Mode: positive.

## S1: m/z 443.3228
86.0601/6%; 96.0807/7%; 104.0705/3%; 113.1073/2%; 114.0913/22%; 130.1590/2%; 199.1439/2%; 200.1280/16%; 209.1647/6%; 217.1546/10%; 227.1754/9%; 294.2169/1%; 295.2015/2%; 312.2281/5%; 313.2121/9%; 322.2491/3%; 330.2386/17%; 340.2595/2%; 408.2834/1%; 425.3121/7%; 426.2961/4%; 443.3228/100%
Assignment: Ion C22H43N4O5+, likely [M+H]+ of C22H42N4O5; structure open. Likely class: Carboxylic acids and derivatives. (p = 0.99). RT 155 s.
Peak formulas, by exact mass: m/z 443.3228 precursor; m/z 426.2961 C22H40N3O5+; m/z 425.3121 C22H41N4O4+; m/z 340.2595 C18H34N3O3+; m/z 330.2386 C16H32N3O4+; m/z 322.2491 C18H32N3O2+; m/z 313.2121 C16H29N2O4+; m/z 312.2281 C16H30N3O3+; m/z 295.2015 C16H27N2O3+; m/z 294.2169 C16H28N3O2+; m/z 227.1754 C12H23N2O2+; m/z 217.1546 C10H21N2O3+; m/z 209.1647 C12H21N2O+; m/z 200.1280 C10H18NO3+; m/z 199.1439 C10H19N2O2+; m/z 130.1590 C8H20N+; m/z 114.0913 C6H12NO+; m/z 113.1073 C6H13N2+; m/z 104.0705 C4H10NO2+; m/z 96.0807 C6H10N+; m/z 86.0601 C4H8NO+
Structure candidates for C22H42N4O5 [M+H]+, most likely first: NCCCCCC(=O)NCCCCCC(=O)NCCCCCC(=O)NCCCC(=O)O (in silico) 0.21; not listed 0.79

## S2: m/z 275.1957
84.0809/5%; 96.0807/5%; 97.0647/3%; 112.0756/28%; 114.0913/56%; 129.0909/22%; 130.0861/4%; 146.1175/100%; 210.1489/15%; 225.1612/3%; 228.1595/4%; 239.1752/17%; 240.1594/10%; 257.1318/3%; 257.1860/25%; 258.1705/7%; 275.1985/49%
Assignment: Ion formula C13H27N2O4+; adduct and structure open. (p = 1.00). RT 156 s.
Peak formulas, by exact mass: m/z 275.1985 precursor; m/z 258.1705 C13H24NO4+; m/z 257.1860 C13H25N2O3+; m/z 240.1594 C13H22NO3+; m/z 239.1752 C13H23N2O2+; m/z 210.1489 C12H20NO2+; m/z 146.1175 C7H16NO2+; m/z 130.0861 C6H12NO2+; m/z 129.0909 C7H13O2+; m/z 114.0913 C6H12NO+; m/z 112.0756 C6H10NO+; m/z 96.0807 C6H10N+; m/z 84.0809 C5H10N+

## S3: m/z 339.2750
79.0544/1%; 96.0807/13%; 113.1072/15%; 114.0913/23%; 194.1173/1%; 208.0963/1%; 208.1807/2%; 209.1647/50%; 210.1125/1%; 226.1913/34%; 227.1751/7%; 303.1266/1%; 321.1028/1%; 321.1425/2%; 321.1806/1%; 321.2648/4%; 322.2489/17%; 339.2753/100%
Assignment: Ion formula probably C18H35N4O2+. (p = 0.89). RT 165 s.
Peak formulas, by exact mass: m/z 339.2753 precursor; m/z 322.2489 C18H32N3O2+; m/z 321.2648 C18H33N4O+; m/z 227.1751 C12H23N2O2+; m/z 226.1913 C12H24N3O+; m/z 209.1647 C12H21N2O+; m/z 208.1807 C12H22N3+; m/z 114.0913 C6H12NO+; m/z 113.1072 C6H13N2+; m/z 96.0807 C6H10N+

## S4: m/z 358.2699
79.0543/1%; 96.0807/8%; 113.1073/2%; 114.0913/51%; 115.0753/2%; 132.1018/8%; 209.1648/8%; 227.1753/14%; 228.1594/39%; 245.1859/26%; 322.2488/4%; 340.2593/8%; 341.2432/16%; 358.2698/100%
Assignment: Ion formula C18H36N3O4+; adduct and structure open. (p = 1.00). RT 168 s.
Peak formulas, by exact mass: m/z 358.2698 precursor; m/z 341.2432 C18H33N2O4+; m/z 340.2593 C18H34N3O3+; m/z 322.2488 C18H32N3O2+; m/z 245.1859 C12H25N2O3+; m/z 228.1594 C12H22NO3+; m/z 227.1753 C12H23N2O2+; m/z 209.1648 C12H21N2O+; m/z 132.1018 C6H14NO2+; m/z 114.0913 C6H12NO+; m/z 113.1073 C6H13N2+; m/z 96.0807 C6H10N+

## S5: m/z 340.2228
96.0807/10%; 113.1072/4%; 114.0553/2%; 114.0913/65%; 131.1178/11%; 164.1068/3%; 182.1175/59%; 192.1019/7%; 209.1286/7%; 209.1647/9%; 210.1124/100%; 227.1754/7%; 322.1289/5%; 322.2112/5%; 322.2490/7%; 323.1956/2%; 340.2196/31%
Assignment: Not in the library, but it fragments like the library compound (CC(=O)NCCCCNCc1ccc(CO)o1) offset by +99.0684 = +C5H9NO. So [M+H]+ of C17H29N3O4. The formula is firmer than the structure. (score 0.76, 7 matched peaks). RT 169 s.
Peak formulas, by exact mass: m/z 340.2196 precursor; m/z 322.2112 C17H28N3O3+; m/z 210.1124 C11H16NO3+; m/z 209.1286 C11H17N2O2+; m/z 182.1175 C10H16NO2+; m/z 164.1068 C10H14NO+; m/z 131.1178 C6H15N2O+; m/z 114.0913 C6H12NO+

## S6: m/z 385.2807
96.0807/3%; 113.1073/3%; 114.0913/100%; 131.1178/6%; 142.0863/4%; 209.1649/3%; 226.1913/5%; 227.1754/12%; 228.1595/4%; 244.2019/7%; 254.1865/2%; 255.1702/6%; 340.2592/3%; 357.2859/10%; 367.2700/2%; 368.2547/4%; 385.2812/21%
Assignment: Ion C19H37N4O4+, likely [M+H]+ of C19H36N4O4; structure open. Likely class: Carboxylic acids and derivatives. (p = 0.86). RT 170 s.
Peak formulas, by exact mass: m/z 385.2812 precursor; m/z 357.2859 C18H37N4O3+; m/z 255.1702 C13H23N2O3+; m/z 244.2019 C12H26N3O2+; m/z 227.1754 C12H23N2O2+; m/z 226.1913 C12H24N3O+; m/z 131.1178 C6H15N2O+; m/z 114.0913 C6H12NO+
Structure candidates for C19H36N4O4 [M+H]+, most likely first: NC(=O)CCCCCNC(=O)CCCCCNC(=O)CCCCCNC=O (in silico) 0.13; not listed 0.87

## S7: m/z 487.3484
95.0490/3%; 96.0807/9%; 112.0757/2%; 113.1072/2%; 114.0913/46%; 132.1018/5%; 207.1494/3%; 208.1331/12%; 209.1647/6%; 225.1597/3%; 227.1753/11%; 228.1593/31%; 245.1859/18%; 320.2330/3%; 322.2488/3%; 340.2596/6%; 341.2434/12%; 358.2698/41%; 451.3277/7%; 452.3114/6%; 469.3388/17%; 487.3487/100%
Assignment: Ion C24H47N4O6+, likely [M+H]+ of C24H46N4O6; structure open. (p = 0.90). RT 170 s.
Peak formulas, by exact mass: m/z 487.3487 precursor; m/z 469.3388 C24H45N4O5+; m/z 452.3114 C24H42N3O5+; m/z 451.3277 C24H43N4O4+; m/z 358.2698 C18H36N3O4+; m/z 341.2434 C18H33N2O4+; m/z 340.2596 C18H34N3O3+; m/z 322.2488 C18H32N3O2+; m/z 245.1859 C12H25N2O3+; m/z 228.1593 C12H22NO3+; m/z 227.1753 C12H23N2O2+; m/z 225.1597 C12H21N2O2+; m/z 209.1647 C12H21N2O+; m/z 208.1331 C12H18NO2+; m/z 207.1494 C12H19N2O+; m/z 132.1018 C6H14NO2+; m/z 114.0913 C6H12NO+; m/z 113.1072 C6H13N2+; m/z 112.0757 C6H10NO+; m/z 96.0807 C6H10N+; m/z 95.0490 C6H7O+

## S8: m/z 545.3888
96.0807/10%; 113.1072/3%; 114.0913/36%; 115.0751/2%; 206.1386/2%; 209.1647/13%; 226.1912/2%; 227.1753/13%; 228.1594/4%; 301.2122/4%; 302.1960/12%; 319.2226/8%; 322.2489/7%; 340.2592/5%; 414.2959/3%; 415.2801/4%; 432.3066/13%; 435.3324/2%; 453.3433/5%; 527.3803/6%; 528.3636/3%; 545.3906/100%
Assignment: Ion C27H53N4O7+, likely [M+H]+ of C27H52N4O7; structure open. Likely class: Fatty Acyls. (p = 1.00). RT 171 s.
Peak formulas, by exact mass: m/z 545.3906 precursor; m/z 528.3636 C27H50N3O7+; m/z 527.3803 C27H51N4O6+; m/z 453.3433 C24H45N4O4+; m/z 432.3066 C21H42N3O6+; m/z 415.2801 C21H39N2O6+; m/z 414.2959 C21H40N3O5+; m/z 340.2592 C18H34N3O3+; m/z 322.2489 C18H32N3O2+; m/z 319.2226 C15H31N2O5+; m/z 302.1960 C15H28NO5+; m/z 301.2122 C15H29N2O4+; m/z 228.1594 C12H22NO3+; m/z 227.1753 C12H23N2O2+; m/z 226.1912 C12H24N3O+; m/z 209.1647 C12H21N2O+; m/z 206.1386 C9H20NO4+; m/z 115.0751 C6H11O2+; m/z 114.0913 C6H12NO+; m/z 113.1072 C6H13N2+; m/z 96.0807 C6H10N+

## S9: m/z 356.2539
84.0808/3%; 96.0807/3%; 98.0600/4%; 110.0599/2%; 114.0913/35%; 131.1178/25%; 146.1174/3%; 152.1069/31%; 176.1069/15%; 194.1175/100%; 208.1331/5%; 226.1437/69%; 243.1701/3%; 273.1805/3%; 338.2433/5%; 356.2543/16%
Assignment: Ion C18H34N3O4+, likely [M+H]+ of C18H33N3O4; structure open. (p = 0.92). RT 173 s.
Peak formulas, by exact mass: m/z 356.2543 precursor; m/z 338.2433 C18H32N3O3+; m/z 226.1437 C12H20NO3+; m/z 208.1331 C12H18NO2+; m/z 194.1175 C11H16NO2+; m/z 176.1069 C11H14NO+; m/z 152.1069 C9H14NO+; m/z 131.1178 C6H15N2O+; m/z 114.0913 C6H12NO+

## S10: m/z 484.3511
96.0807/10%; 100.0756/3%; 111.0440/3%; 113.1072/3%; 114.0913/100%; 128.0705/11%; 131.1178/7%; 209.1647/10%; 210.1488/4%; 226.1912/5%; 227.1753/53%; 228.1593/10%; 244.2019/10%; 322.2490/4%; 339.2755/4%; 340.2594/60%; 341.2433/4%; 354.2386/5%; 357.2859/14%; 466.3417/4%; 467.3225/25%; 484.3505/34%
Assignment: Ion C24H46N5O5+, likely [M+H]+ of C24H45N5O5; structure open. (p = 0.92). RT 173 s.
Peak formulas, by exact mass: m/z 484.3505 precursor; m/z 467.3225 C24H43N4O5+; m/z 357.2859 C18H37N4O3+; m/z 354.2386 C18H32N3O4+; m/z 340.2594 C18H34N3O3+; m/z 244.2019 C12H26N3O2+; m/z 228.1593 C12H22NO3+; m/z 227.1753 C12H23N2O2+; m/z 226.1912 C12H24N3O+; m/z 209.1647 C12H21N2O+; m/z 131.1178 C6H15N2O+; m/z 128.0705 C6H10NO2+; m/z 114.0913 C6H12NO+; m/z 96.0807 C6H10N+
Structure candidates for C24H45N5O5 [M+H]+, most likely first: NC(=O)CCCCCNC(=O)CCCCCNC(=O)CCCCCNC(=O)CCCCC(N)=O (in silico) 0.19; not listed 0.81

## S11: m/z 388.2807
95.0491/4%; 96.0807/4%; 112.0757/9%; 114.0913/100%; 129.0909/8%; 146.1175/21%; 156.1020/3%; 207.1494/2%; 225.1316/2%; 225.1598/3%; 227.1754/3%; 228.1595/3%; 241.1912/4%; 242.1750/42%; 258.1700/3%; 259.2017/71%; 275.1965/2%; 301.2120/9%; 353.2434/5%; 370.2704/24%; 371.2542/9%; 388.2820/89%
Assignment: Ion C19H38N3O5+, likely [M+H]+ of C19H37N3O5; structure open. (p = 0.97). RT 177 s.
Peak formulas, by exact mass: m/z 388.2820 precursor; m/z 371.2542 C19H35N2O5+; m/z 370.2704 C19H36N3O4+; m/z 353.2434 C19H33N2O4+; m/z 301.2120 C15H29N2O4+; m/z 259.2017 C13H27N2O3+; m/z 242.1750 C13H24NO3+; m/z 146.1175 C7H16NO2+; m/z 129.0909 C7H13O2+; m/z 114.0913 C6H12NO+; m/z 112.0757 C6H10NO+; m/z 96.0807 C6H10N+

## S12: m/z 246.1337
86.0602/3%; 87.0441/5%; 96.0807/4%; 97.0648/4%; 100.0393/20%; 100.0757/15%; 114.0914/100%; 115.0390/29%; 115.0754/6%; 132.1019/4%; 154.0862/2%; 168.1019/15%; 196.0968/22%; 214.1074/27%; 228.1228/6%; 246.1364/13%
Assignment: Ion C11H20NO5+, likely [M+H]+ of C11H19NO5; structure open. (p = 1.00). RT 178 s.
Peak formulas, by exact mass: m/z 246.1364 precursor; m/z 228.1228 C11H18NO4+; m/z 214.1074 C10H16NO4+; m/z 196.0968 C10H14NO3+; m/z 168.1019 C9H14NO2+; m/z 115.0754 C6H11O2+; m/z 115.0390 C5H7O3+; m/z 114.0914 C6H12NO+; m/z 100.0757 C5H10NO+; m/z 100.0393 C4H6NO2+; m/z 87.0441 C4H7O2+
Structure candidates for C11H19NO5 [M+H]+, most likely first: 6-[(4-methoxy-4-oxobutanoyl)amino]hexanoic acid, COC(=O)CCC(=O)NCCCCCC(=O)O 0.17; 6-(4-carboxybutanoylamino)hexanoic acid, O=C(O)CCCCCNC(=O)CCCC(=O)O (in silico) 0.03; not listed 0.80

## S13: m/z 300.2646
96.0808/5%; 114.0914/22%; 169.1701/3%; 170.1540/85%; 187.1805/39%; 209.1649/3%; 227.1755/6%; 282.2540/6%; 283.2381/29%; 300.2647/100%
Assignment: Ion C16H34N3O2+, likely [M+H]+ of C16H33N3O2; structure open. (p = 0.99). RT 178 s.
Peak formulas, by exact mass: m/z 300.2647 precursor; m/z 283.2381 C16H31N2O2+; m/z 282.2540 C16H32N3O+; m/z 227.1755 C12H23N2O2+; m/z 187.1805 C10H23N2O+; m/z 170.1540 C10H20NO+; m/z 114.0914 C6H12NO+; m/z 96.0808 C6H10N+

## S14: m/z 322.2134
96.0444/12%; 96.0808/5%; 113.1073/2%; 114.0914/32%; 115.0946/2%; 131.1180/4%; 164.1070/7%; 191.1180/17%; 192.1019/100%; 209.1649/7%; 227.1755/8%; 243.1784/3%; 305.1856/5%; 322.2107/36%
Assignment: Ion formula C17H28N3O3+; adduct and structure open. (p = 0.98). RT 179 s.
Peak formulas, by exact mass: m/z 322.2107 precursor; m/z 305.1856 C17H25N2O3+; m/z 227.1755 C12H23N2O2+; m/z 209.1649 C12H21N2O+; m/z 192.1019 C11H14NO2+; m/z 191.1180 C11H15N2O+; m/z 164.1070 C10H14NO+; m/z 114.0914 C6H12NO+; m/z 96.0808 C6H10N+; m/z 96.0444 C5H6NO+

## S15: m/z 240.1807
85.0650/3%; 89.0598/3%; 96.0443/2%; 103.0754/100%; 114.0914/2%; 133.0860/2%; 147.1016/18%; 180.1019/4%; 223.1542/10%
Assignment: Best structure, with high confidence: Tetraglyme, COCCOCCOCCOCCOC (C10H22O5, [M+NH4]+). (p = 0.96). RT 179 s.
Peak formulas, by exact mass: m/z 223.1542 C10H23O5+; m/z 147.1016 C7H15O3+ from *CCOCCOCCOC; m/z 103.0754 C5H11O2+ from *CCOCCOC
Structure candidates for C10H22O5 [M+NH4]+, most likely first: Tetraglyme, COCCOCCOCCOCCOC 0.96; not listed 0.04

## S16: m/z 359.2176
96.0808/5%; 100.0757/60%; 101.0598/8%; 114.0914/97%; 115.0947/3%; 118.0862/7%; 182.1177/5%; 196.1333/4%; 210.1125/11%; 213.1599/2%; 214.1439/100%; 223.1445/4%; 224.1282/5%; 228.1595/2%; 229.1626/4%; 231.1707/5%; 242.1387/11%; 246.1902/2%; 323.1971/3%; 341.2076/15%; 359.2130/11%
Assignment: Ion C17H31N2O6+, likely [M+H]+ of C17H30N2O6; structure open. Likely class: Carboxylic acids and derivatives. (p = 0.99). RT 179 s.
Peak formulas, by exact mass: m/z 341.2076 C17H29N2O5+; m/z 242.1387 C12H20NO4+; m/z 231.1707 C11H23N2O3+; m/z 224.1282 C12H18NO3+; m/z 214.1439 C11H20NO3+; m/z 210.1125 C11H16NO3+; m/z 182.1177 C10H16NO2+; m/z 118.0862 C5H12NO2+; m/z 114.0914 C6H12NO+; m/z 101.0598 C5H9O2+; m/z 100.0757 C5H10NO+; m/z 96.0808 C6H10N+
Structure candidates for C17H30N2O6 [M+H]+, most likely first: O=C(O)CCCCNC(=O)CCCCCNC(=O)CCCCC(=O)O (in silico) 0.17; not listed 0.83

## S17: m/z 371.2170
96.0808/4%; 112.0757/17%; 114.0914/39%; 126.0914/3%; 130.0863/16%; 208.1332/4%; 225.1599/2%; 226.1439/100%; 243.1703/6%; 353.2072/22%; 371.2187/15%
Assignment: Ion formula C18H31N2O6+; adduct and structure open. (p = 0.99). RT 180 s.
Peak formulas, by exact mass: m/z 371.2187 precursor; m/z 353.2072 C18H29N2O5+; m/z 243.1703 C12H23N2O3+; m/z 226.1439 C12H20NO3+; m/z 130.0863 C6H12NO2+; m/z 114.0914 C6H12NO+; m/z 112.0757 C6H10NO+

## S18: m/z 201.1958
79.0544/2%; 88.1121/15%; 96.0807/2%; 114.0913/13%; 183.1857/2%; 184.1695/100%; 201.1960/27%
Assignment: Ion C11H25N2O+, likely [M+H]+ of C11H24N2O; structure open. (p = 0.98). RT 181 s.
Peak formulas, by exact mass: m/z 201.1960 precursor; m/z 184.1695 C11H22NO+; m/z 114.0913 C6H12NO+; m/z 88.1121 C5H14N+
Structure candidates for C11H24N2O [M+H]+, most likely first: 6-amino-N-(2-methylbutyl)hexanamide, CCC(C)CNC(=O)CCCCCN 0.23; 6-amino-N-(3-methylbutyl)hexanamide, CC(C)CCNC(=O)CCCCCN 0.08; not listed 0.69

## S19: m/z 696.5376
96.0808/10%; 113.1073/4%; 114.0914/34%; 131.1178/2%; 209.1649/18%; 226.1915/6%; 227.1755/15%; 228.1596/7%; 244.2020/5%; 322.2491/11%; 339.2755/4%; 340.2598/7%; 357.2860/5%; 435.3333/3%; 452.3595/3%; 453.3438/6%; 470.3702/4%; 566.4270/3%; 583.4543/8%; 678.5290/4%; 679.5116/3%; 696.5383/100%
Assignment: Ion C36H70N7O6+, likely [M+H]+ of C36H69N7O6; structure open. (p = 0.93). RT 182 s.
Peak formulas, by exact mass: m/z 696.5383 precursor; m/z 679.5116 C36H67N6O6+; m/z 678.5290 C36H68N7O5+; m/z 583.4543 C30H59N6O5+; m/z 566.4270 C30H56N5O5+; m/z 470.3702 C24H48N5O4+; m/z 453.3438 C24H45N4O4+; m/z 452.3595 C24H46N5O3+; m/z 435.3333 C24H43N4O3+; m/z 357.2860 C18H37N4O3+; m/z 340.2598 C18H34N3O3+; m/z 339.2755 C18H35N4O2+; m/z 322.2491 C18H32N3O2+; m/z 244.2020 C12H26N3O2+; m/z 228.1596 C12H22NO3+; m/z 227.1755 C12H23N2O2+; m/z 226.1915 C12H24N3O+; m/z 209.1649 C12H21N2O+; m/z 131.1178 C6H15N2O+; m/z 114.0914 C6H12NO+; m/z 113.1073 C6H13N2+; m/z 96.0808 C6H10N+
Structure candidates, most likely first: NCCCCCC(=O)NCCCCCC(=O)NCCCCCC(=O)NCCCCCC(=O)NCCCCCC(=O)NCCCCCC(N)=O as [M+H]+ (in silico) 0.19; O=C1CCCCCNC(=O)CCCCCNC(=O)CCCCCNC(=O)CCCCCNC(=O)CCCCCNC(=O)CCCCCN1 as [M+NH4]+ 0.03; not listed 0.78

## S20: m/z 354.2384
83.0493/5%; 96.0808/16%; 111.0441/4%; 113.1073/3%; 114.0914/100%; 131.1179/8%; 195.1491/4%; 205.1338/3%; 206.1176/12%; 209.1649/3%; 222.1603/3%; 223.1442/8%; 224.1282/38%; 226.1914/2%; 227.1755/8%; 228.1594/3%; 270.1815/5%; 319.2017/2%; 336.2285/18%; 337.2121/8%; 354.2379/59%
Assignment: Ion formula C18H32N3O4+; adduct and structure open. (p = 0.99). RT 183 s.
Peak formulas, by exact mass: m/z 354.2379 precursor; m/z 337.2121 C18H29N2O4+; m/z 336.2285 C18H30N3O3+; m/z 270.1815 C13H24N3O3+; m/z 227.1755 C12H23N2O2+; m/z 224.1282 C12H18NO3+; m/z 223.1442 C12H19N2O2+; m/z 206.1176 C12H16NO2+; m/z 131.1179 C6H15N2O+; m/z 114.0914 C6H12NO+; m/z 96.0808 C6H10N+; m/z 83.0493 C5H7O+

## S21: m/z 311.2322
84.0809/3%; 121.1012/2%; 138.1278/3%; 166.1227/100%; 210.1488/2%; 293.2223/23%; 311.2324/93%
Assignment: Ion formula C17H31N2O3+; adduct and structure open. (p = 0.99). RT 184 s.
Peak formulas, by exact mass: m/z 311.2324 precursor; m/z 293.2223 C17H29N2O2+; m/z 166.1227 C10H16NO+

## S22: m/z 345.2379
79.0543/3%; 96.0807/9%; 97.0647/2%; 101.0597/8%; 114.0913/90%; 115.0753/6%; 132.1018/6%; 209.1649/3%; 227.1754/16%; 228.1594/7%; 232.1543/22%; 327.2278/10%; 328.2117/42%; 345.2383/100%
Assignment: Ion C17H33N2O5+, likely [M+H]+ of C17H32N2O5; structure open. (p = 0.97). RT 188 s.
Peak formulas, by exact mass: m/z 345.2383 precursor; m/z 328.2117 C17H30NO5+; m/z 327.2278 C17H31N2O4+; m/z 232.1543 C11H22NO4+; m/z 228.1594 C12H22NO3+; m/z 227.1754 C12H23N2O2+; m/z 132.1018 C6H14NO2+; m/z 115.0753 C6H11O2+; m/z 114.0913 C6H12NO+; m/z 101.0597 C5H9O2+; m/z 96.0807 C6H10N+

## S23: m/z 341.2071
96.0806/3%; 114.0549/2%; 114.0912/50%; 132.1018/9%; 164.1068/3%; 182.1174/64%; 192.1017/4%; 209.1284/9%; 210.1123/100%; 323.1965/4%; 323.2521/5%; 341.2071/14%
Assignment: Ion C17H29N2O5+, likely [M+H]+ of C17H28N2O5; structure open. (p = 0.90). RT 189 s.
Peak formulas, by exact mass: m/z 341.2071 precursor; m/z 210.1123 C11H16NO3+; m/z 209.1284 C11H17N2O2+; m/z 192.1017 C11H14NO2+; m/z 182.1174 C10H16NO2+; m/z 132.1018 C6H14NO2+; m/z 114.0912 C6H12NO+

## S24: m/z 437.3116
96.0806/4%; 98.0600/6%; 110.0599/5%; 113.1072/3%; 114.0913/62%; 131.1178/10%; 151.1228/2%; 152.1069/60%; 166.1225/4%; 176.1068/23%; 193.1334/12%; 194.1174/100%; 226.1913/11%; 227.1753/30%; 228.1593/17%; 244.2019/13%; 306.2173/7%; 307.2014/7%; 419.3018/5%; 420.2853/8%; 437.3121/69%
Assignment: Ion C23H41N4O4+, likely [M+H]+ of C23H40N4O4; structure open. (p = 0.75). RT 190 s.
Peak formulas, by exact mass: m/z 437.3121 precursor; m/z 420.2853 C23H38N3O4+; m/z 419.3018 C23H39N4O3+; m/z 307.2014 C17H27N2O3+; m/z 306.2173 C17H28N3O2+; m/z 244.2019 C12H26N3O2+; m/z 228.1593 C12H22NO3+; m/z 227.1753 C12H23N2O2+; m/z 226.1913 C12H24N3O+; m/z 194.1174 C11H16NO2+; m/z 193.1334 C11H17N2O+; m/z 176.1068 C11H14NO+; m/z 152.1069 C9H14NO+; m/z 131.1178 C6H15N2O+; m/z 114.0913 C6H12NO+; m/z 110.0599 C6H8NO+; m/z 98.0600 C5H8NO+

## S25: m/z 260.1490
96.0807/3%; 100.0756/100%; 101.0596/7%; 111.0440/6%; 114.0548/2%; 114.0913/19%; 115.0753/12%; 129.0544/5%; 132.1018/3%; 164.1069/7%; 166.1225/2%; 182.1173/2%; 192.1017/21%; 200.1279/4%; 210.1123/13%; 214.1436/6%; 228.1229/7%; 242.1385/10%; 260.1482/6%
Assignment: Ion C12H22NO5+, likely [M+H]+ of C12H21NO5; structure open. (p = 0.99). RT 191 s.
Peak formulas, by exact mass: m/z 260.1482 precursor; m/z 242.1385 C12H20NO4+; m/z 228.1229 C11H18NO4+; m/z 214.1436 C11H20NO3+; m/z 210.1123 C11H16NO3+; m/z 200.1279 C10H18NO3+; m/z 192.1017 C11H14NO2+; m/z 164.1069 C10H14NO+; m/z 129.0544 C6H9O3+; m/z 115.0753 C6H11O2+; m/z 114.0913 C6H12NO+; m/z 111.0440 C6H7O2+; m/z 101.0596 C5H9O2+; m/z 100.0756 C5H10NO+
Structure candidates for C12H21NO5 [M+H]+, most likely first: O=C(O)CCCCCC(=O)NCCCCC(=O)O (in silico) 0.11; 6-(5-carboxypentylamino)-6-oxohexanoic acid, O=C(O)CCCCCNC(=O)CCCCC(=O)O 0.04; CC(C)C(NC(=O)CCCCCC(=O)O)C(=O)O (in silico) 0.03; not listed 0.82

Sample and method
Source given for the study: environmental samples
Mass spectrometer: Q Exactive
Method: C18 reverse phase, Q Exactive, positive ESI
Extract: solid phase extraction (PPL), methanol
Material: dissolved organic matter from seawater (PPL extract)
Title: Lab ETNP 2017 and 2018
MassIVE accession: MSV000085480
